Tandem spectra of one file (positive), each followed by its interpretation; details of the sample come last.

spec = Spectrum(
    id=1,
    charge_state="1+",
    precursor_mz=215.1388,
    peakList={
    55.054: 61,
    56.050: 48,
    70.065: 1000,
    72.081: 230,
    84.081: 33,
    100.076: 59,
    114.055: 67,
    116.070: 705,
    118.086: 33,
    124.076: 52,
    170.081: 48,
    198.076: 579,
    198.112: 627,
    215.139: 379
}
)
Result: C10H19N2O3+; most likely C10H18N2O3 as [M+H]+. No structure assigned. Likely class: Carboxylic acids and derivatives. It comes off at 1.2 min.
Annotated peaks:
- 215.139 precursor
- 198.112 C10H16NO3+ (NH3 lost)
- 170.081 C8H12NO3+ (C2H7N lost)
- 124.076 C7H10NO+ (C3H9NO2 lost)
- 116.070 C5H10NO2+ (C5H9NO lost)
- 114.055 C5H8NO2+
- 100.076 C5H10NO+
- 72.081 C4H10N+
- 70.065 C4H8N+
- 56.050 C3H6N+
- 55.054 C4H7+
Candidates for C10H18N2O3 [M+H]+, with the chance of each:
- 1-(5-aminopentanoyl)pyrrolidine-2-carboxylic acid, NCCCCC(=O)N1CCCC1C(=O)O (in silico) (0.19)
- none of these (0.81)

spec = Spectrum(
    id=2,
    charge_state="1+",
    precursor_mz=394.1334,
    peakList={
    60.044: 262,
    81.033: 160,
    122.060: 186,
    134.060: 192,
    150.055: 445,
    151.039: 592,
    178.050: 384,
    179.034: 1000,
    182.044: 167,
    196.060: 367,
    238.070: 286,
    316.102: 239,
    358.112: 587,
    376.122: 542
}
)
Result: The ion is C15H24NO11+. It comes off at 1.2 min.
Annotated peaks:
- 376.122 C15H22NO10+ (H2O lost)
- 358.112 C15H20NO9+ (2 H2O lost)
- 316.102 C13H18NO8+ (C2H6O3 lost)
- 196.060 C9H10NO4+
- 182.044 C8H8NO4+
- 179.034 C9H7O4+
- 178.050 C9H8NO3+
- 151.039 C8H7O3+
- 150.055 C8H8NO2+
- 134.060 C8H8NO+
- 122.060 C7H8NO+
- 81.033 C5H5O+
- 60.044 C2H6NO+

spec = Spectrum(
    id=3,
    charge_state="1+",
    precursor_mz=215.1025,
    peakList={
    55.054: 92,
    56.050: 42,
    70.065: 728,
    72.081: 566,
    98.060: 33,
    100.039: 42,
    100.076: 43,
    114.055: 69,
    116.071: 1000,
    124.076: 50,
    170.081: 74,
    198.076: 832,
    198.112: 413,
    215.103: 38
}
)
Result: C9H15N2O4+; most likely C9H14N2O4 as [M+H]+. No structure assigned. Likely class: Carboxylic acids and derivatives. It comes off at 1.2 min.
Annotated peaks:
- 215.103 precursor
- 198.076 C9H12NO4+ (NH3 lost)
- 170.081 C8H12NO3+ (CH3NO lost)
- 124.076 C7H10NO+ (C2H5NO3 lost)
- 116.071 C5H10NO2+ (C4H5NO2 lost)
- 114.055 C5H8NO2+
- 100.076 C5H10NO+
- 100.039 C4H6NO2+
- 72.081 C4H10N+
- 70.065 C4H8N+
- 56.050 C3H6N+
- 55.054 C4H7+
Candidates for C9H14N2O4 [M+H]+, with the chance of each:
- NC(=O)CCC(=O)N1CCCC1C(=O)O (in silico) (0.18)
- none of these (0.82)

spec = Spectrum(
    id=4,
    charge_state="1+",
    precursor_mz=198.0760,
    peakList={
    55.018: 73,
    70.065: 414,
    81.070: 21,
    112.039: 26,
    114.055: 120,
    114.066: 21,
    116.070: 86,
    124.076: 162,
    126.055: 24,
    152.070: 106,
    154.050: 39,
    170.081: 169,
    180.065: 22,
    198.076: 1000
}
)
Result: The ion is C9H12NO4+. Likely class: Carboxylic acids and derivatives. It comes off at 1.3 min.
Annotated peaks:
- 198.076 precursor
- 180.065 C9H10NO3+ (H2O lost)
- 170.081 C8H12NO3+ (CO lost)
- 154.050 C7H8NO3+ (C2H4O lost)
- 152.070 C8H10NO2+ (CH2O2 lost)
- 126.055 C6H8NO2+ (C3H4O2 lost)
- 124.076 C7H10NO+ (C2H2O3 lost)
- 116.070 C5H10NO2+ (C4H2O2 lost)
- 114.055 C5H8NO2+ (C4H4O2 lost)
- 112.039 C5H6NO2+ (C4H6O2 lost)
- 81.070 C6H9+
- 70.065 C4H8N+
- 55.018 C3H3O+

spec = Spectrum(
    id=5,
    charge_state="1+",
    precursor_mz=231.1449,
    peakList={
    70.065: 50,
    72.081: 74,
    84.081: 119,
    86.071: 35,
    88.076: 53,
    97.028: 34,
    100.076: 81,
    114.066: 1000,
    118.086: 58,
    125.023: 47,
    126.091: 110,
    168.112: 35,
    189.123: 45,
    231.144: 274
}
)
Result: C9H19N4O3+; most likely C9H18N4O3 as [M+H]+. No structure assigned. Likely class: Carboxylic acids and derivatives. It comes off at 1.3 min.
Annotated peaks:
- 231.144 precursor
- 189.123 C8H17N2O3+ (CH2N2 lost)
- 126.091 C7H12NO+
- 125.023 C6H5O3+
- 118.086 C5H12NO2+
- 114.066 C4H8N3O+
- 100.076 C5H10NO+
- 88.076 C4H10NO+
- 84.081 C5H10N+
- 72.081 C4H10N+
- 70.065 C4H8N+
Candidates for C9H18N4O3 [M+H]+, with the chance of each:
- CC(C)C(NC(=O)CN(C)C(=N)N)C(=O)O (0.30)
- CC(NC(=N)N)C(=O)NC(C(=O)O)C(C)C (in silico) (0.07)
- none of these (0.63)

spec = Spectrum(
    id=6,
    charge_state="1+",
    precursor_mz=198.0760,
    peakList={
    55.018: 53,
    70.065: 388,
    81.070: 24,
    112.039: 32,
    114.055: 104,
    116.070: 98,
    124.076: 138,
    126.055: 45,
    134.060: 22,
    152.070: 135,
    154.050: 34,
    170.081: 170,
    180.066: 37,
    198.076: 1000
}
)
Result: The ion is C9H12NO4+. It comes off at 1.2 min.
Annotated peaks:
- 198.076 precursor
- 180.066 C9H10NO3+ (H2O lost)
- 170.081 C8H12NO3+ (CO lost)
- 154.050 C7H8NO3+ (C2H4O lost)
- 152.070 C8H10NO2+ (CH2O2 lost)
- 134.060 C8H8NO+ (CH2O2 + H2O lost)
- 126.055 C6H8NO2+ (C3H4O2 lost)
- 124.076 C7H10NO+ (C2H2O3 lost)
- 116.070 C5H10NO2+ (C4H2O2 lost)
- 114.055 C5H8NO2+ (C4H4O2 lost)
- 112.039 C5H6NO2+ (C4H6O2 lost)
- 81.070 C6H9+
- 70.065 C4H8N+
- 55.018 C3H3O+

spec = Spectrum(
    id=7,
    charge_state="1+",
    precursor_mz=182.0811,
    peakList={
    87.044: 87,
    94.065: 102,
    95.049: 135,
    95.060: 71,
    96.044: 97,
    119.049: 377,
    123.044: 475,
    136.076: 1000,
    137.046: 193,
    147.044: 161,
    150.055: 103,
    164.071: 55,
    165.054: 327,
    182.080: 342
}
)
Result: Tentative: Tyrosine (C9H11NO3, [M+H]+), c1cc(O)ccc1CC(N)C(=O)O, or a close isomer. It comes off at 1.2 min.
Annotated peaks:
- 182.080 precursor
- 165.054 C9H9O3+ (NH3 lost)
- 147.044 C9H7O2+ (H2O + NH3 lost)
- 136.076 C8H10NO+ (CH2O2 lost)
- 123.044 C7H7O2+ (C2H5NO lost)
- 119.049 C8H7O+ (CH5NO2 lost)
- 95.049 C6H7O+ (C3H5NO2 lost)

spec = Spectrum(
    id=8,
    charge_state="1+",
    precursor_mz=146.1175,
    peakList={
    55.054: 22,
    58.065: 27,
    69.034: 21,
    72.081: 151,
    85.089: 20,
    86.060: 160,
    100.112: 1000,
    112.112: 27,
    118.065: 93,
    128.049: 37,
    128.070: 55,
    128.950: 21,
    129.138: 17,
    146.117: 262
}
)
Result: The ion is C7H16NO2+. Likely class: Carboxylic acids and derivatives. It comes off at 1.2 min.
Annotated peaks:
- 146.117 precursor
- 100.112 C6H14N+ (CH2O2 lost)
- 86.060 C4H8NO+ (C3H8O lost)
- 72.081 C4H10N+ (C3H6O2 lost)

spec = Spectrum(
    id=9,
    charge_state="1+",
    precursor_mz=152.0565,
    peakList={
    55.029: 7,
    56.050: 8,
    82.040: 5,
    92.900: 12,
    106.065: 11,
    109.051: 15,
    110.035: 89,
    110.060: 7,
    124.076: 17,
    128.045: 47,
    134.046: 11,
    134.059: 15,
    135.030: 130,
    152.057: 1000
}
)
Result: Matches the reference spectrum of guanine. Formula C5H5N5O, ion [M+H]+, structure n1c(N)[nH]c2nc[nH]c2c1=O. Belongs to Imidazopyrimidines. It comes off at 1.1 min.
Annotated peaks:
- 152.057 precursor
- 135.030 C5H3N4O+ (NH3 lost)
- 134.046 C5H4N5+ (H2O lost)
- 110.035 C4H4N3O+ (CH2N2 lost)
- 109.051 C4H5N4+ (HNCO lost)

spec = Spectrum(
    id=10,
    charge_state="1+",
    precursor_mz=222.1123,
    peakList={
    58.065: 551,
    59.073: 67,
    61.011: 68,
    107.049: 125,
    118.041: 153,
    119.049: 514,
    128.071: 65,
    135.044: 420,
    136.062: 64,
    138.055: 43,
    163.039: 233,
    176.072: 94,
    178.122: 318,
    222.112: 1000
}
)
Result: The ion is C12H16NO3+. It comes off at 1.2 min.
Annotated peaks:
- 222.112 precursor
- 178.122 C11H16NO+ (CO2 lost)
- 163.039 C9H7O3+ (C3H9N lost)
- 138.055 C7H8NO2+ (C5H8O lost)
- 135.044 C8H7O2+ (C4H9NO lost)
- 128.071 C6H10NO2+ (C6H6O lost)
- 119.049 C8H7O+
- 118.041 C8H6O+•
- 107.049 C7H7O+
- 58.065 C3H8N+

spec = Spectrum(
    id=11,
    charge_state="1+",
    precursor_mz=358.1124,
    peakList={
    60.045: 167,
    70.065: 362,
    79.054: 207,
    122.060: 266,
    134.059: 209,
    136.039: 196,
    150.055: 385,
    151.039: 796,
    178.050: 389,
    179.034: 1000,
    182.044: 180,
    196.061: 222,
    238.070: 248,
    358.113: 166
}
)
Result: The ion is C15H20NO9+. Likely class: Carboxylic acids and derivatives. It comes off at 1.3 min.
Annotated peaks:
- 358.113 precursor
- 238.070 C11H12NO5+
- 196.061 C9H10NO4+
- 182.044 C8H8NO4+
- 179.034 C9H7O4+
- 178.050 C9H8NO3+
- 151.039 C8H7O3+
- 150.055 C8H8NO2+
- 136.039 C7H6NO2+
- 134.059 C8H8NO+
- 122.060 C7H8NO+
- 79.054 C6H7+
- 70.065 C4H8N+
- 60.045 C2H6NO+

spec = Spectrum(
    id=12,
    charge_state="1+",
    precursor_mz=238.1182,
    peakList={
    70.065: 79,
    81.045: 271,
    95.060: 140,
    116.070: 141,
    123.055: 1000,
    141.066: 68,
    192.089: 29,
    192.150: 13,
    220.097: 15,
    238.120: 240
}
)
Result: C11H16N3O3+; most likely C11H15N3O3 as [M+H]+. No structure assigned. Likely class: Carboxylic acids and derivatives. It comes off at 1.2 min.
Annotated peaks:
- 238.120 precursor
- 141.066 C6H9N2O2+ (C5H7NO lost)
- 123.055 C6H7N2O+
- 116.070 C5H10NO2+
- 95.060 C5H7N2+
- 81.045 C4H5N2+
- 70.065 C4H8N+
Candidates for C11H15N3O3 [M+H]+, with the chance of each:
- O=C(O)C1CCCN1C(=O)CCc1c[nH]cn1 (in silico) (0.21)
- none of these (0.79)

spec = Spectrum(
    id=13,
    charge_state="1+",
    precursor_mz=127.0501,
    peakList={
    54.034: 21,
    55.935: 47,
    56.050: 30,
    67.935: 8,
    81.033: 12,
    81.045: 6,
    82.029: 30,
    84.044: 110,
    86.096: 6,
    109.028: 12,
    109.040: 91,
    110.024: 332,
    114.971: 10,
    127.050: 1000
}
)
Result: [M+H]+, C5H6N2O2, Oc1nc(O)ncc1C, Thymine [level 2]. (Organoheterocyclic compounds / Diazines). It comes off at 1.1 min.
Annotated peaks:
- 127.050 precursor
- 110.024 C5H4NO2+ (NH3 lost)
- 109.040 C5H5N2O+ (H2O lost)
- 84.044 C4H6NO+ (HNCO lost)
- 82.029 C4H4NO+ (CH3NO lost)
- 81.045 C4H5N2+ (CH2O2 lost)
- 56.050 C3H6N+ (C2HNO2 lost)
- 54.034 C3H4N+ (C2H3NO2 lost)

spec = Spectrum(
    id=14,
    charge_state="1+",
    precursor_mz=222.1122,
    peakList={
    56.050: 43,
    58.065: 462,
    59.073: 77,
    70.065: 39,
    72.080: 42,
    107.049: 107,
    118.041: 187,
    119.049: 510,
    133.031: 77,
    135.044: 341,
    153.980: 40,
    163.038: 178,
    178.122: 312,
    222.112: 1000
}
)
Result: The ion is C12H16NO3+. It comes off at 1.3 min.
Annotated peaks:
- 222.112 precursor
- 178.122 C11H16NO+ (CO2 lost)
- 163.038 C9H7O3+ (C3H9N lost)
- 135.044 C8H7O2+ (C4H9NO lost)
- 119.049 C8H7O+
- 118.041 C8H6O+•
- 107.049 C7H7O+
- 72.080 C4H10N+
- 70.065 C4H8N+
- 58.065 C3H8N+
- 56.050 C3H6N+

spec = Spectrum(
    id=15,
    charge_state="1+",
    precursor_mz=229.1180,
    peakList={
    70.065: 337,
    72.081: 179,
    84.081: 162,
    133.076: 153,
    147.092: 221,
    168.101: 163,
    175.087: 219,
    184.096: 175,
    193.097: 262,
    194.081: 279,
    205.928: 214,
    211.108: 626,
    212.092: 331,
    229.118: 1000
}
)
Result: C10H17N2O4+; most likely C10H16N2O4 as [M+H]+. No structure assigned. It comes off at 1.2 min.
Annotated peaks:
- 229.118 precursor
- 212.092 C10H14NO4+ (NH3 lost)
- 211.108 C10H15N2O3+ (H2O lost)
- 194.081 C10H12NO3+ (H2O + NH3 lost)
- 193.097 C10H13N2O2+ (2 H2O lost)
- 184.096 C9H14NO3+ (CH3NO lost)
- 175.087 C10H11N2O+ (3 H2O lost)
- 168.101 C9H14NO2+ (CH3NO2 lost)
- 147.092 C9H11N2+ (CH6O4 lost)
- 133.076 C8H9N2+ (C2H8O4 lost)
- 84.081 C5H10N+
- 72.081 C4H10N+
- 70.065 C4H8N+
Candidates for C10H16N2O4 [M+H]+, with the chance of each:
- O=C(O)CCC1=NCC(CCC(=O)O)NC1 (in silico) (0.10)
- 4-(4-carboxybutan-2-ylidenehydrazinylidene)pentanoic acid, CC(CCC(=O)O)=NN=C(C)CCC(=O)O (0.03)
- none of these (0.87)

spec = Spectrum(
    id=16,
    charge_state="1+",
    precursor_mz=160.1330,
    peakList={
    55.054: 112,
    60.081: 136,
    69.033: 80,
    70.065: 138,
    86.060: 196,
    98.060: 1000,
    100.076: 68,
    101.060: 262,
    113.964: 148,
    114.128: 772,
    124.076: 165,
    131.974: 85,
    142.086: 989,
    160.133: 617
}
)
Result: The ion is C8H18NO2+. Likely class: Carboxylic acids and derivatives. It comes off at 1.1 min.
Annotated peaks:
- 160.133 precursor
- 114.128 C7H16N+ (CH2O2 lost)
- 101.060 C5H9O2+ (C3H9N lost)
- 100.076 C5H10NO+ (C3H8O lost)
- 98.060 C5H8NO+ (C3H10O lost)
- 86.060 C4H8NO+ (C4H10O lost)
- 70.065 C4H8N+ (C4H10O2 lost)
- 69.033 C4H5O+ (C4H13NO lost)
- 60.081 C3H10N+
- 55.054 C4H7+

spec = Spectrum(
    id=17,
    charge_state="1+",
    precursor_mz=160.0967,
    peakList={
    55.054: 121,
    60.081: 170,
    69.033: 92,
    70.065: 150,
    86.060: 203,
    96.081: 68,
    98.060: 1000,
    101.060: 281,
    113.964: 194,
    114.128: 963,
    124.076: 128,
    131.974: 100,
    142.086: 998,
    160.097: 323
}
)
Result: C7H14NO3+; most likely C7H13NO3 as [M+H]+. No structure assigned. It comes off at 1.1 min.
Annotated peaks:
- 160.097 precursor
- 142.086 C7H12NO2+ (H2O lost)
- 124.076 C7H10NO+ (2 H2O lost)
- 101.060 C5H9O2+ (C2H5NO lost)
- 98.060 C5H8NO+ (C2H6O2 lost)
- 96.081 C6H10N+ (CH2O2 + H2O lost)
- 86.060 C4H8NO+ (C3H6O2 lost)
- 70.065 C4H8N+ (C3H6O3 lost)
- 69.033 C4H5O+ (C3H9NO2 lost)
- 60.081 C3H10N+
- 55.054 C4H7+
Candidates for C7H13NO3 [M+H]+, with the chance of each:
- 1-(2,3-dihydroxypropyl)pyrrolidin-2-one, O=C1CCCN1CC(O)CO (in silico) (0.12)
- none of these (0.88)

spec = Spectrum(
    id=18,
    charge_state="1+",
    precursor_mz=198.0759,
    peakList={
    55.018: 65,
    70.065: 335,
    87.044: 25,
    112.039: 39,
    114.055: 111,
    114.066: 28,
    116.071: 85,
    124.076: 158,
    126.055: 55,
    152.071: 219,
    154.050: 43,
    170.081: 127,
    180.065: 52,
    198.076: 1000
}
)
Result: The ion is C9H12NO4+. It comes off at 1.2 min.
Annotated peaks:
- 198.076 precursor
- 180.065 C9H10NO3+ (H2O lost)
- 170.081 C8H12NO3+ (CO lost)
- 154.050 C7H8NO3+ (C2H4O lost)
- 152.071 C8H10NO2+ (CH2O2 lost)
- 126.055 C6H8NO2+ (C3H4O2 lost)
- 124.076 C7H10NO+ (C2H2O3 lost)
- 116.071 C5H10NO2+ (C4H2O2 lost)
- 114.055 C5H8NO2+ (C4H4O2 lost)
- 112.039 C5H6NO2+ (C4H6O2 lost)
- 87.044 C4H7O2+
- 70.065 C4H8N+
- 55.018 C3H3O+

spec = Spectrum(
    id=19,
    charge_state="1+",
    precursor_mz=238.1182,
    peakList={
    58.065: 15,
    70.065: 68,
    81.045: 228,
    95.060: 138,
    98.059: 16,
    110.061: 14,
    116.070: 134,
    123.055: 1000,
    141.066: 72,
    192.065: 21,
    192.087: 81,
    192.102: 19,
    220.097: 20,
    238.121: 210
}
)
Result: C11H16N3O3+; most likely C11H15N3O3 as [M+H]+. No structure assigned. Likely class: Carboxylic acids and derivatives. It comes off at 1.2 min.
Annotated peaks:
- 238.121 precursor
- 141.066 C6H9N2O2+ (C5H7NO lost)
- 123.055 C6H7N2O+
- 116.070 C5H10NO2+
- 95.060 C5H7N2+
- 81.045 C4H5N2+
- 70.065 C4H8N+
Candidates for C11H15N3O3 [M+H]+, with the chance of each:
- O=C(O)C1CCCN1C(=O)CCc1c[nH]cn1 (in silico) (0.21)
- none of these (0.79)

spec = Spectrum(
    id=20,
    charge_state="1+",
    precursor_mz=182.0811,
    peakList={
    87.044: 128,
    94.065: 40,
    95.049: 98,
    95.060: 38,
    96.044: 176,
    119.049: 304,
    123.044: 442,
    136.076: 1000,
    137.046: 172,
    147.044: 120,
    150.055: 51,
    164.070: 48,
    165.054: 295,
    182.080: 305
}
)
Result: The ion is C9H12NO3+. Likely class: Carboxylic acids and derivatives. It comes off at 1.3 min.
Annotated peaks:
- 182.080 precursor
- 165.054 C9H9O3+ (NH3 lost)
- 164.070 C9H10NO2+ (H2O lost)
- 150.055 C8H8NO2+ (CH4O lost)
- 147.044 C9H7O2+ (H2O + NH3 lost)
- 136.076 C8H10NO+ (CH2O2 lost)
- 123.044 C7H7O2+ (C2H5NO lost)
- 119.049 C8H7O+ (CH5NO2 lost)
- 96.044 C5H6NO+ (C4H6O2 lost)
- 95.049 C6H7O+ (C3H5NO2 lost)
- 94.065 C6H8N+ (C3H4O3 lost)
- 87.044 C4H7O2+ (C5H5NO lost)

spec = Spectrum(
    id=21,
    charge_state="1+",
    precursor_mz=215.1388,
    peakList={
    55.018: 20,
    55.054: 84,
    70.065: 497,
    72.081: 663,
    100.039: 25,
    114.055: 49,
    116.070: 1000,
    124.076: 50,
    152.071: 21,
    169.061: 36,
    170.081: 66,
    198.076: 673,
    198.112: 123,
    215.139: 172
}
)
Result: C10H19N2O3+; most likely C10H18N2O3 as [M+H]+. No structure assigned. Likely class: Carboxylic acids and derivatives. It comes off at 1.3 min.
Annotated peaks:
- 215.139 precursor
- 198.112 C10H16NO3+ (NH3 lost)
- 170.081 C8H12NO3+ (C2H7N lost)
- 124.076 C7H10NO+ (C3H9NO2 lost)
- 116.070 C5H10NO2+ (C5H9NO lost)
- 114.055 C5H8NO2+
- 72.081 C4H10N+
- 70.065 C4H8N+
- 55.054 C4H7+
Candidates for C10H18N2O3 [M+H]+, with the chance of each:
- Valylproline, CC(C)C(N)C(=O)N1CCCC1C(=O)O (0.26)
- none of these (0.74)

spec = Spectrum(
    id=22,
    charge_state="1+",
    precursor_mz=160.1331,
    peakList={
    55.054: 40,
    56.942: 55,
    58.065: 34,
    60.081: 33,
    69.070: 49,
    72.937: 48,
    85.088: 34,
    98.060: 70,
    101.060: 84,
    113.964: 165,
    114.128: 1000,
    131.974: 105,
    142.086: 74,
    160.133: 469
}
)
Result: The ion is C8H18NO2+. Likely class: Carboxylic acids and derivatives. It comes off at 1.3 min.
Annotated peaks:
- 160.133 precursor
- 114.128 C7H16N+ (CH2O2 lost)
- 101.060 C5H9O2+ (C3H9N lost)
- 98.060 C5H8NO+ (C3H10O lost)
- 69.070 C5H9+ (C3H9NO2 lost)

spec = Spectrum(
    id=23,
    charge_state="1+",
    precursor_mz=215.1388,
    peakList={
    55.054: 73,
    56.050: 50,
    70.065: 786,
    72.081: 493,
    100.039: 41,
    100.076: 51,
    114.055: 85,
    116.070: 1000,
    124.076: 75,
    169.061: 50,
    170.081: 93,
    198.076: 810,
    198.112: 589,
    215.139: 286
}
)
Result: C10H19N2O3+; most likely C10H18N2O3 as [M+H]+. No structure assigned. Likely class: Carboxylic acids and derivatives. It comes off at 1.2 min.
Annotated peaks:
- 215.139 precursor
- 198.112 C10H16NO3+ (NH3 lost)
- 170.081 C8H12NO3+ (C2H7N lost)
- 124.076 C7H10NO+ (C3H9NO2 lost)
- 116.070 C5H10NO2+ (C5H9NO lost)
- 114.055 C5H8NO2+
- 100.076 C5H10NO+
- 100.039 C4H6NO2+
- 72.081 C4H10N+
- 70.065 C4H8N+
- 56.050 C3H6N+
- 55.054 C4H7+
Candidates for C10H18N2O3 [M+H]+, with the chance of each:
- 1-(5-aminopentanoyl)pyrrolidine-2-carboxylic acid, NCCCCC(=O)N1CCCC1C(=O)O (in silico) (0.19)
- none of these (0.81)

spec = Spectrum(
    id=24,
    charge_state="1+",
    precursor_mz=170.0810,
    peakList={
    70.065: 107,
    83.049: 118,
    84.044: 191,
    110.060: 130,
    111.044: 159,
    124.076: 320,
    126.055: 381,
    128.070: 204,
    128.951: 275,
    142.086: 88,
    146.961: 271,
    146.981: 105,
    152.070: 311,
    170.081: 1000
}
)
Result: The ion is C8H12NO3+. May be an in-source fragment. It comes off at 1.3 min.
Annotated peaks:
- 170.081 precursor
- 152.070 C8H10NO2+ (H2O lost)
- 142.086 C7H12NO2+ (CO lost)
- 128.070 C6H10NO2+ (C2H2O lost)
- 126.055 C6H8NO2+ (C2H4O lost)
- 124.076 C7H10NO+ (CH2O2 lost)
- 111.044 C6H7O2+ (C2H5NO lost)
- 110.060 C6H8NO+ (C2H4O2 lost)
- 84.044 C4H6NO+ (C4H6O2 lost)
- 83.049 C5H7O+ (C3H5NO2 lost)
- 70.065 C4H8N+

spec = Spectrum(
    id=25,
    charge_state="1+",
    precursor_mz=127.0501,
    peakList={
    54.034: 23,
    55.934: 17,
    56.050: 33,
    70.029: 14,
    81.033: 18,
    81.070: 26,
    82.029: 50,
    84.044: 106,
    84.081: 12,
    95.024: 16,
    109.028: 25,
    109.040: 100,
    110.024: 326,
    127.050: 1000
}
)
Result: Thymine, C5H6N2O2, [M+H]+, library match (level 2). SMILES Cc1cnc(O)nc1O. Class: Diazines. It comes off at 1.2 min.
Annotated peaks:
- 127.050 precursor
- 110.024 C5H4NO2+ (NH3 lost)
- 109.040 C5H5N2O+ (H2O lost)
- 84.044 C4H6NO+ (HNCO lost)
- 82.029 C4H4NO+ (CH3NO lost)
- 56.050 C3H6N+ (C2HNO2 lost)
- 54.034 C3H4N+ (C2H3NO2 lost)

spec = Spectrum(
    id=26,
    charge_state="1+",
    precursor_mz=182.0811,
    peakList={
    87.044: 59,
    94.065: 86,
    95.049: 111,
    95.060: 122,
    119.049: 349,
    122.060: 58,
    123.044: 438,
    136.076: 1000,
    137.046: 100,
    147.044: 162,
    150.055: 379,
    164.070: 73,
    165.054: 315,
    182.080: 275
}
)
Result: The ion is C9H12NO3+. It comes off at 1.1 min.
Annotated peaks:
- 182.080 precursor
- 165.054 C9H9O3+ (NH3 lost)
- 164.070 C9H10NO2+ (H2O lost)
- 150.055 C8H8NO2+ (CH4O lost)
- 147.044 C9H7O2+ (H2O + NH3 lost)
- 136.076 C8H10NO+ (CH2O2 lost)
- 123.044 C7H7O2+ (C2H5NO lost)
- 122.060 C7H8NO+ (C2H4O2 lost)
- 119.049 C8H7O+ (CH5NO2 lost)
- 95.049 C6H7O+ (C3H5NO2 lost)
- 94.065 C6H8N+ (C3H4O3 lost)
- 87.044 C4H7O2+ (C5H5NO lost)

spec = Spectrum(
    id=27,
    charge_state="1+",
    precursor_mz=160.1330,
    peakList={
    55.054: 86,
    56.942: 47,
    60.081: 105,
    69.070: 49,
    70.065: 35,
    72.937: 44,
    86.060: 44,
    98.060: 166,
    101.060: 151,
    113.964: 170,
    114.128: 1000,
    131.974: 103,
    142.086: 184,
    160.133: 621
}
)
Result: The ion is C8H18NO2+. Likely class: Carboxylic acids and derivatives. It comes off at 1.2 min.
Annotated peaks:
- 160.133 precursor
- 114.128 C7H16N+ (CH2O2 lost)
- 101.060 C5H9O2+ (C3H9N lost)
- 98.060 C5H8NO+ (C3H10O lost)
- 86.060 C4H8NO+ (C4H10O lost)
- 69.070 C5H9+ (C3H9NO2 lost)
- 60.081 C3H10N+
- 55.054 C4H7+

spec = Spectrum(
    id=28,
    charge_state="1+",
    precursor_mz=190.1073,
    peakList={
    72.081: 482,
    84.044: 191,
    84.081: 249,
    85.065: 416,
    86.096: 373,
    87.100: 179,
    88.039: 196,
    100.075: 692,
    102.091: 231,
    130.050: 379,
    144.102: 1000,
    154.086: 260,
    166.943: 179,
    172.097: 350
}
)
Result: The ion is C8H16NO4+. Likely class: Carboxylic acids and derivatives. It comes off at 1.3 min.
Annotated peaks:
- 172.097 C8H14NO3+ (H2O lost)
- 154.086 C8H12NO2+ (2 H2O lost)
- 144.102 C7H14NO2+ (CH2O2 lost)
- 130.050 C5H8NO3+ (C3H8O lost)
- 102.091 C5H12NO+ (C3H4O3 lost)
- 100.075 C5H10NO+ (C3H6O3 lost)
- 88.039 C3H6NO2+
- 86.096 C5H12N+
- 85.065 C5H9O+
- 84.081 C5H10N+
- 84.044 C4H6NO+
- 72.081 C4H10N+

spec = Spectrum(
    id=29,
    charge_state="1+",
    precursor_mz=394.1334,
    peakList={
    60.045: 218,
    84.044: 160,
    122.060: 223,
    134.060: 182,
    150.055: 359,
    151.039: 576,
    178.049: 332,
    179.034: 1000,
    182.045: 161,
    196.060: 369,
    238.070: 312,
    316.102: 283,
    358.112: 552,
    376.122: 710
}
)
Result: The ion is C15H24NO11+. It comes off at 1.3 min.
Annotated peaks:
- 376.122 C15H22NO10+ (H2O lost)
- 358.112 C15H20NO9+ (2 H2O lost)
- 316.102 C13H18NO8+ (C2H6O3 lost)
- 196.060 C9H10NO4+
- 182.045 C8H8NO4+
- 179.034 C9H7O4+
- 178.049 C9H8NO3+
- 151.039 C8H7O3+
- 150.055 C8H8NO2+
- 134.060 C8H8NO+
- 122.060 C7H8NO+
- 84.044 C4H6NO+
- 60.045 C2H6NO+

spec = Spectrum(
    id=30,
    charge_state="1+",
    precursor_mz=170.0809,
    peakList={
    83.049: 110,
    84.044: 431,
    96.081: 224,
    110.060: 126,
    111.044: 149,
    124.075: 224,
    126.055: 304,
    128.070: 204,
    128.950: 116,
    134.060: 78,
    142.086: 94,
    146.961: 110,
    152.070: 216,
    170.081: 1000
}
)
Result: The ion is C8H12NO3+. May be an in-source fragment. It comes off at 1.1 min.
Annotated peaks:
- 170.081 precursor
- 152.070 C8H10NO2+ (H2O lost)
- 142.086 C7H12NO2+ (CO lost)
- 134.060 C8H8NO+ (2 H2O lost)
- 128.070 C6H10NO2+ (C2H2O lost)
- 126.055 C6H8NO2+ (C2H4O lost)
- 124.075 C7H10NO+ (CH2O2 lost)
- 111.044 C6H7O2+ (C2H5NO lost)
- 110.060 C6H8NO+ (C2H4O2 lost)
- 96.081 C6H10N+ (C2H2O3 lost)
- 84.044 C4H6NO+ (C4H6O2 lost)
- 83.049 C5H7O+ (C3H5NO2 lost)

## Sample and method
Species: Mus musculus
Instrument: Q Exactive
Genotype: wild type
Material: feces
Extract: 70% methanol
Title: BAAT knockout mouse metabolome
Tags: Mouse, bile acid, BAAT
